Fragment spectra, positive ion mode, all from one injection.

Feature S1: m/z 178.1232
(58.066,162) <C3H8N+>
(73.029,46)
(88.022,154)
(91.054,96) <C7H7+ loss of C4H9NO>
(102.055,103)
(113.964,73)
(119.050,397) <C8H7O+ loss of C3H9N>
(120.053,47)
(121.065,63) <C8H9O+ loss of C3H7N>
(121.101,71) <C9H13+ loss of C2H3NO>
(131.975,89)
(137.097,60) <C9H13O+ loss of C2H3N>
(155.975,85)
(178.123,999) <precursor>
Result: Composition C11H16NO+; not identified further. (p = 1.00). Elutes at 5.5 min.
Candidates for C11H16NO [M]+, with the chance of each: 26% trimethyl(phenacyl)azanium, C[N+](C)(C)CC(=O)c1ccccc1 | 20% (2-formylphenyl)methyl-trimethylazanium, C[N+](C)(C)Cc1ccccc1C=O | 13% (3-formylphenyl)methyl-trimethylazanium, C[N+](C)(C)Cc1cccc(C=O)c1 | 12% [(E)-2-(4-hydroxyphenyl)ethenyl]-trimethylazanium, C[N+](C)(C)C=Cc1ccc(O)cc1 | 5% (4-formylphenyl)methyl-trimethylazanium, C[N+](C)(C)Cc1ccc(C=O)cc1 | 24% something else

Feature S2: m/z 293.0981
(74.060,26) <C3H8NO+>
(86.060,53) <C4H8NO+>
(88.039,45) <C3H6NO2+>
(90.977,30)
(102.055,27) <C4H8NO2+>
(114.055,67) <C5H8NO2+>
(132.066,619) <C5H10NO3+>
(133.069,34)
(160.061,999) <C6H10NO4+>
(161.064,76)
(247.093,28) <C9H15N2O6+ loss of CH2O2>
(293.097,100) <precursor>
Result: C10H16N2O8, seen as [M+H]+. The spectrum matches EDTA, O=C(O)CN(CCN(CC(=O)O)CC(=O)O)CC(=O)O (MSI level 2). Belongs to Organic acids and derivatives / Carboxylic acids and derivatives. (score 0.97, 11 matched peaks). Elutes at 5.3 min.

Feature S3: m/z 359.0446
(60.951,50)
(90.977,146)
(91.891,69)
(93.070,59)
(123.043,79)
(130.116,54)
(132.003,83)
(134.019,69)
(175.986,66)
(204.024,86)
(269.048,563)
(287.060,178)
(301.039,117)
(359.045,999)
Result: Not annotated. Elutes at 5.3 min.

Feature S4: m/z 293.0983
(74.060,28) <C3H8NO+>
(86.060,50) <C4H8NO+>
(88.039,54) <C3H6NO2+>
(90.977,51)
(102.055,24) <C4H8NO2+>
(114.055,67) <C5H8NO2+>
(132.066,579) <C5H10NO3+>
(133.069,32)
(160.061,999) <C6H10NO4+>
(161.064,72)
(247.093,24) <C9H15N2O6+ loss of CH2O2>
(293.098,118) <precursor>
Result: [M+H]+, C10H16N2O8, O=C(O)CN(CCN(CC(=O)O)CC(=O)O)CC(=O)O, EDTA [level 2]. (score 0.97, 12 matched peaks). Elutes at 5.5 min.

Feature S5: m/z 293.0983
(74.060,29) <C3H8NO+>
(80.948,29)
(86.060,45) <C4H8NO+>
(88.039,57) <C3H6NO2+>
(90.977,79)
(102.055,26) <C4H8NO2+>
(114.055,74) <C5H8NO2+>
(132.066,556) <C5H10NO3+>
(133.069,31)
(158.964,36)
(160.061,999) <C6H10NO4+>
(161.064,78)
(247.092,28) <C9H15N2O6+ loss of CH2O2>
(293.098,112) <precursor>
Result: EDTA, C10H16N2O8, [M+H]+, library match (level 2). SMILES O=C(O)CN(CCN(CC(=O)O)CC(=O)O)CC(=O)O. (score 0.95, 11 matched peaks). Elutes at 5.6 min.

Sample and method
Source: Rattus norvegicus
Mass spectrometer: Q Exactive
Sex: male
Project: Nicotine Feeding Response Metabolomics
Tags: nicotine, untargetted metabolomics
